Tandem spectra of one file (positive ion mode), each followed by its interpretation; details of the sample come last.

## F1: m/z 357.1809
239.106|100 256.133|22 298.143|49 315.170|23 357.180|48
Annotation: C20H25N2O4+; most likely C20H24N2O4 as [M+H]+. No structure assigned. Class: Phenols. Confidence 0.96. RT = 3.0 min.
Fragment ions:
  239.106 = C16H15O2+ (C4H10N2O2 lost)
  256.133 = C16H18NO2+ (C4H7NO2 lost)
  298.143 = C18H20NO3+ (C2H5NO lost)
  315.170 = C18H23N2O3+ (C2H2O lost)
  357.180 = precursor
Chance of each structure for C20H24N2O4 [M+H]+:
  CC(=O)NCCc1ccc(O)c(-c2cc(CCNC(C)=O)ccc2O)c1: 23%
  CC(=O)NCCc1ccc(O)cc1-c1cc(O)ccc1CCNC(C)=O (in silico): 6%
  other: 71%

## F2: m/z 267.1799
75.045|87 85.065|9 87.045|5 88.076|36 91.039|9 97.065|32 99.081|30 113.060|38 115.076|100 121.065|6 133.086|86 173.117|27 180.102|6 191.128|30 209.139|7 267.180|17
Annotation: C12H27O6+; most likely C12H26O6 as [M+H]+. No structure assigned. Confidence 0.99. RT = 3.0 min.
Fragment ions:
  75.045 = C3H7O2+ (C9H20O4 lost)
  85.065 = C5H9O+ (C7H18O5 lost)
  87.045 = C4H7O2+ (C8H20O4 lost)
  91.039 = C3H7O3+ (C9H20O3 lost)
  97.065 = C6H9O+ (C6H18O5 lost)
  99.081 = C6H11O+ (C6H16O5 lost)
  113.060 = C6H9O2+ (C6H18O4 lost)
  115.076 = C6H11O2+ (C6H16O4 lost)
  121.065 = C8H9O+ (C4H18O5 lost)
  133.086 = C6H13O3+ (C6H14O3 lost)
  173.117 = C9H17O3+ (C3H10O3 lost)
  191.128 = C9H19O4+ (C3H8O2 lost)
  209.139 = C9H21O5+ (C3H6O lost)
  267.180 = precursor
Chance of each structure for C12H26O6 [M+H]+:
  1-[2,3-bis(2-hydroxypropoxy)propoxy]propan-2-ol, CC(O)COCC(COCC(C)O)OCC(C)O: 17%
  CC(O)COCC(O)COCC(C)OCC(C)O (in silico): 7%
  3-[2,3-bis(3-hydroxypropoxy)propoxy]propan-1-ol, OCCCOCC(COCCCO)OCCCO: 4%
  2-[2,3-bis(2-hydroxypropoxy)propoxy]propan-1-ol, CC(O)COCC(COC(C)CO)OCC(C)O: 4%
  other: 68%

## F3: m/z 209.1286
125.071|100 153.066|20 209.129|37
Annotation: Ion formula C11H17N2O2+; adduct and structure open. Confidence 0.97. RT = 3.0 min.
Fragment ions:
  125.071 = C6H9N2O+ (C5H8O lost)
  153.066 = C7H9N2O2+ (C4H8 lost)
  209.129 = precursor

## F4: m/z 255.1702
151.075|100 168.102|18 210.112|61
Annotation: C13H23N2O3+; most likely C13H19NO3 as [M+NH4]+. No structure assigned. Confidence 0.86. RT = 3.1 min.
Fragment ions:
  151.075 = C9H11O2+ (C4H12N2O lost)
  168.102 = C9H14NO2+ (C4H9NO lost)
  210.112 = C11H16NO3+ (C2H7N lost)
Chance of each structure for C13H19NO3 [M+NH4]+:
  CCCC(=O)NCCc1ccc(O)c(OC)c1 (in silico): 15%
  COc1cc(CCNC(=O)C(C)C)ccc1O (in silico): 6%
  other: 79%

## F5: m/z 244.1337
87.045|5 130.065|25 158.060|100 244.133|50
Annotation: Ion formula C15H18NO2+; adduct and structure open. Confidence 0.96. RT = 3.1 min.
Fragment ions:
  87.045 = C4H7O2+ (C11H11N lost)
  130.065 = C9H8N+ (C6H10O2 lost)
  158.060 = C10H8NO+ (C5H10O lost)
  244.133 = precursor

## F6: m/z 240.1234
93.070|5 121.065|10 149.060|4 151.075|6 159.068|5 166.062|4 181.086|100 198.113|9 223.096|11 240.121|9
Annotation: Ion formula C12H18NO4+; adduct and structure open. Confidence 1.00. RT = 3.2 min.
Fragment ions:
  93.070 = C7H9+ (C5H9NO4 lost)
  121.065 = C8H9O+ (C4H9NO3 lost)
  149.060 = C9H9O2+ (C3H9NO2 lost)
  151.075 = C9H11O2+ (C3H7NO2 lost)
  181.086 = C10H13O3+ (C2H5NO lost)
  198.113 = C10H16NO3+ (C2H2O lost)
  223.096 = C12H15O4+ (NH3 lost)
  240.121 = precursor

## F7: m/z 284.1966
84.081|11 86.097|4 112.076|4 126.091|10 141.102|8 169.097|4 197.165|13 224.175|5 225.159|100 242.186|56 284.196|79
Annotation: C14H26N3O3+; most likely C14H25N3O3 as [M+H]+. No structure assigned. Confidence 0.73. RT = 3.2 min.
Fragment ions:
  84.081 = C5H10N+
  86.097 = C5H12N+ (C9H14N2O3 lost)
  112.076 = C6H10NO+ (C8H16N2O2 lost)
  126.091 = C7H12NO+ (C7H14N2O2 lost)
  141.102 = C7H13N2O+ (C7H13NO2 lost)
  169.097 = C8H13N2O2+ (C6H13NO lost)
  197.165 = C11H21N2O+ (C3H5NO2 lost)
  224.175 = C12H22N3O+ (C2H4O2 lost)
  225.159 = C12H21N2O2+ (C2H5NO lost)
  242.186 = C12H24N3O2+ (C2H2O lost)
  284.196 = precursor
Chance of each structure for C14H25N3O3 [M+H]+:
  CC(=O)NCCCCC1NC(=O)C(CC(C)C)NC1=O (in silico): 13%
  other: 87%

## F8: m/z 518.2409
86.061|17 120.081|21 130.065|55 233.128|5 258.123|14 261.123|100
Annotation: Ion formula C28H32N5O5+; adduct and structure open. Class: Carboxylic acids and derivatives. Confidence 0.97. RT = 3.3 min.
Fragment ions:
  86.061 = C4H8NO+
  120.081 = C8H10N+
  130.065 = C9H8N+
  233.128 = C13H17N2O2+
  258.123 = C14H16N3O2+
  261.123 = C14H17N2O3+

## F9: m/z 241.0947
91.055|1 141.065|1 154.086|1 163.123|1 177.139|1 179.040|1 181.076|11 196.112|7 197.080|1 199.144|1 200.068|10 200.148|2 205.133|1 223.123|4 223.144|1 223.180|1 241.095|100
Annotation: C12H14N2NaO2+; most likely C12H14N2O2 as [M+Na]+. No structure assigned. Class: Indoles and derivatives. Another ion of the same compound would help confirm this. Confidence 0.93. RT = 3.4 min.
Fragment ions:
  91.055 = C7H7+ (C5H7N2NaO2 lost)
  141.065 = C6H9N2O2+ (C6H5Na lost)
  154.086 = C8H12NO2+ (C4H2NNa lost)
  181.076 = C12H9N2+ (H5NaO2 lost)
  200.068 = C10H11NNaO2+ (C2H3N lost)
  241.095 = precursor

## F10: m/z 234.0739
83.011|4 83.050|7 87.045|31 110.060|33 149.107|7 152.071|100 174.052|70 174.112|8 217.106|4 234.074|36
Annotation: C10H13NNaO4+; most likely C10H13NO4 as [M+Na]+. No structure assigned. Confidence 0.94. RT = 3.4 min.
Fragment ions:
  83.011 = C2H4NaO2+ (C8H9NO2 lost)
  83.050 = C5H7O+ (C5H6NNaO3 lost)
  87.045 = C4H7O2+ (C6H6NNaO2 lost)
  110.060 = C6H8NO+ (C4H5NaO3 lost)
  152.071 = C8H10NO2+ (C2H3NaO2 lost)
  174.052 = C8H9NNaO2+ (C2H4O2 lost)
  234.074 = precursor

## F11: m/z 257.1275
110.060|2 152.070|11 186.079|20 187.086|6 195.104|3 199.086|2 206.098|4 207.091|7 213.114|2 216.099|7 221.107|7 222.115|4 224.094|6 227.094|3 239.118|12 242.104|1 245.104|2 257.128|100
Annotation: Ion formula C15H17N2O2+; adduct and structure open. Confidence 0.91. RT = 3.5 min.
Fragment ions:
  110.060 = C6H8NO+ (C9H9NO lost)
  152.070 = C8H10NO2+ (C7H7N lost)
  186.079 = C11H10N2O+•
  187.086 = C11H11N2O+ (C4H6O lost)
  195.104 = C14H13N+•
  199.086 = C12H11N2O+ (C3H6O lost)
  207.091 = C14H11N2+ (CH6O2 lost)
  221.107 = C15H13N2+ (2 H2O lost)
  222.115 = C15H14N2+•
  224.094 = C14H12N2O+•
  227.094 = C14H13NO2+•
  239.118 = C15H15N2O+ (H2O lost)
  257.128 = precursor

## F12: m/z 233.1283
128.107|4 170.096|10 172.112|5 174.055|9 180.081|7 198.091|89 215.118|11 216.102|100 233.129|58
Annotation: C13H17N2O2+; most likely C13H16N2O2 as [M+H]+. No structure assigned. Confidence 0.74. RT = 3.5 min.
Fragment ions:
  128.107 = C7H14NO+ (C6H3NO lost)
  170.096 = C12H12N+ (CH5NO2 lost)
  172.112 = C12H14N+ (CH3NO2 lost)
  174.055 = C10H8NO2+ (C3H9N lost)
  180.081 = C13H10N+ (2 H2O + NH3 lost)
  198.091 = C13H12NO+ (H2O + NH3 lost)
  215.118 = C13H15N2O+ (H2O lost)
  216.102 = C13H14NO2+ (NH3 lost)
  233.129 = precursor

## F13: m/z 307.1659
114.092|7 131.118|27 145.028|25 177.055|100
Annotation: Neutral formula C16H22N2O4 ([M+H]+); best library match N-(4-acetamidobutyl)-3-(4-hydroxy-3-methoxyphenyl)prop-2-enamide, SMILES COc1cc(C=CC(=O)NCCCCNC(C)=O)ccc1O. Compound class: Cinnamic acids and derivatives. RT = 3.5 min.
Fragment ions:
  114.092 = C6H12NO+ (*CCCCNC(C)=O)
  131.118 = C6H15N2O+ (*NCCCCNC(C)=O)
  145.028 = C9H5O2+ (C7H18N2O2 lost)
  177.055 = C10H9O3+ feruloyl acylium

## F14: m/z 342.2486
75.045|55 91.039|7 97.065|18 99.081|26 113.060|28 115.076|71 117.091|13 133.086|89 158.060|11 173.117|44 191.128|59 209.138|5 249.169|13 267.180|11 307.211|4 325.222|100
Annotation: C15H36NO7+; most likely C15H32O7 as [M+NH4]+. No structure assigned. Confidence 0.99. RT = 3.5 min.
Fragment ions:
  75.045 = C3H7O2+
  91.039 = C3H7O3+
  97.065 = C6H9O+
  99.081 = C6H11O+
  113.060 = C6H9O2+
  115.076 = C6H11O2+
  117.091 = C6H13O2+
  133.086 = C6H13O3+
  173.117 = C9H17O3+ (C6H19NO4 lost)
  209.138 = C9H21O5+ (C6H15NO2 lost)
  249.169 = C12H25O5+ (C3H11NO2 lost)
  267.180 = C12H27O6+ (C3H9NO lost)
  307.211 = C15H31O6+ (H2O + NH3 lost)
  325.222 = C15H33O7+ (NH3 lost)
Chance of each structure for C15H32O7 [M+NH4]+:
  CC(O)COCC(COCC(C)OCC(C)O)OCC(C)O: 12%
  other: 88%

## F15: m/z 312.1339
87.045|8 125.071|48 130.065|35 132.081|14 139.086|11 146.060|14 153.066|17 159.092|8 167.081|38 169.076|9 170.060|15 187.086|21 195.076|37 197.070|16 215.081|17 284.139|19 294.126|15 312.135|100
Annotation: C17H18N3O3+; most likely C17H17N3O3 as [M+H]+. No structure assigned. Confidence 0.88. RT = 3.6 min.
Fragment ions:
  87.045 = C4H7O2+
  125.071 = C6H9N2O+ (C11H9NO2 lost)
  130.065 = C9H8N+ (C8H10N2O3 lost)
  132.081 = C9H10N+ (C8H8N2O3 lost)
  139.086 = C7H11N2O+ (C10H7NO2 lost)
  146.060 = C9H8NO+ (C8H10N2O2 lost)
  153.066 = C7H9N2O2+ (C10H9NO lost)
  159.092 = C10H11N2+ (C7H7NO3 lost)
  167.081 = C8H11N2O2+ (C9H7NO lost)
  169.076 = C11H9N2+ (C6H9NO3 lost)
  170.060 = C11H8NO+ (C6H10N2O2 lost)
  187.086 = C11H11N2O+ (C6H7NO2 lost)
  195.076 = C9H11N2O3+ (C8H7N lost)
  197.070 = C12H9N2O+ (C5H9NO2 lost)
  215.081 = C12H11N2O2+ (C5H7NO lost)
  284.139 = C16H18N3O2+ (CO lost)
  294.126 = C17H16N3O2+ (H2O lost)
  312.135 = precursor

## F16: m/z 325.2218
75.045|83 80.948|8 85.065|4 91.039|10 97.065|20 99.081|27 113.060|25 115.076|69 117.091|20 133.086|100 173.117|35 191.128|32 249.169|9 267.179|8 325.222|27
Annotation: C15H33O7+; most likely C15H32O7 as [M+H]+. No structure assigned. Confidence 0.97. RT = 3.6 min.
Fragment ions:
  75.045 = C3H7O2+
  85.065 = C5H9O+
  91.039 = C3H7O3+
  97.065 = C6H9O+
  99.081 = C6H11O+
  113.060 = C6H9O2+
  115.076 = C6H11O2+
  117.091 = C6H13O2+
  133.086 = C6H13O3+ (C9H20O4 lost)
  173.117 = C9H17O3+ (C6H16O4 lost)
  191.128 = C9H19O4+ (C6H14O3 lost)
  249.169 = C12H25O5+ (C3H8O2 lost)
  267.179 = C12H27O6+ (C3H6O lost)
  325.222 = precursor
Chance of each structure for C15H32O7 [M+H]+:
  CC(O)COCC(COCC(C)OCC(C)O)OCC(C)O: 12%
  CC(O)COC(C)COCC(O)COC(C)COC(C)CO: 5%
  other: 83%

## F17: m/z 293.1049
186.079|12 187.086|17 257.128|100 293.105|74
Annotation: C15H18ClN2O2+; most likely C15H17ClN2O2 as [M+H]+. No structure assigned. Confidence 0.72. RT = 3.7 min.
Fragment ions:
  186.079 = C11H10N2O+•
  187.086 = C11H11N2O+ (C4H7ClO lost)
  257.128 = C15H17N2O2+ (HCl lost)
  293.105 = precursor
Chance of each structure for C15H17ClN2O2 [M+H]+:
  CC(C)(Cl)C(O)C1CCn2c1nc1ccccc1c2=O (in silico): 15%
  other: 85%

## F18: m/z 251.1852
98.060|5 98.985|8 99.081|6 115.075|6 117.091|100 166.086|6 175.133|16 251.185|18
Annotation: C12H27O5+; most likely C12H26O5 as [M+H]+. No structure assigned. Confidence 0.98. RT = 3.7 min.
Fragment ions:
  99.081 = C6H11O+ (C6H16O4 lost)
  115.075 = C6H11O2+ (C6H16O3 lost)
  117.091 = C6H13O2+ (C6H14O3 lost)
  175.133 = C9H19O3+ (C3H8O2 lost)
  251.185 = precursor
Chance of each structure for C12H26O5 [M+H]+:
  CC(O)COCC(C)OC(C)COCC(C)O: 29%
  Tetrapropylene glycol, CC(O)COC(C)COC(C)COC(C)CO: 18%
  CC(O)COC(C)COCC(C)OCC(C)O: 17%
  1-[2-[2-(2-hydroxypropoxy)propoxy]propoxy]propan-2-ol, CC(O)COCC(C)OCC(C)OCC(C)O: 9%
  3-[3-[3-(3-hydroxypropoxy)propoxy]propoxy]propan-1-ol, OCCCOCCCOCCCOCCCO: 9%
  other: 18%

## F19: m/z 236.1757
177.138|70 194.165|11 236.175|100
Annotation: Ion formula C13H22N3O+; adduct and structure open. Confidence 0.99. RT = 3.7 min.
Fragment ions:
  177.138 = C11H17N2+ (C2H5NO lost)
  194.165 = C11H20N3+ (C2H2O lost)
  236.175 = precursor

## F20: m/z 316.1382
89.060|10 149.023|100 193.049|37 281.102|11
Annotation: C14H22NO7+; most likely C14H18O7 as [M+NH4]+. No structure assigned. Confidence 1.00. RT = 3.7 min.
Fragment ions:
  89.060 = C4H9O2+
  149.023 = C8H5O3+ (C6H17NO4 lost)
  281.102 = C14H17O6+ (H2O + NH3 lost)
Chance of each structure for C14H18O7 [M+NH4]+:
  4-[2-[2-(2-hydroxyethoxy)ethoxy]ethoxycarbonyl]benzoic acid, O=C(O)c1ccc(C(=O)OCCOCCOCCO)cc1: 8%
  2-[2-[2-(2-hydroxyethoxy)ethoxy]ethoxycarbonyl]benzoic acid, O=C(O)c1ccccc1C(=O)OCCOCCOCCO: 7%
  O=C(OCCO)c1ccccc1C(=O)OCCOCCO (in silico): 4%
  other: 81%

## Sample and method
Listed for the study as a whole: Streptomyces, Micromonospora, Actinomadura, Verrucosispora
Acquired on: Q Exactive
Study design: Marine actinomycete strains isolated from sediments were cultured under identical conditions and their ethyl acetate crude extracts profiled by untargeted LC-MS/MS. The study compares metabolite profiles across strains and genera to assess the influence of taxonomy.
Extract: ethyl acetate
Strain: PTE-023
Medium: medium A1
Method: Q Exactive, C18, positive mode
Time: 7 days
Material: bacterial culture crude extract
Title: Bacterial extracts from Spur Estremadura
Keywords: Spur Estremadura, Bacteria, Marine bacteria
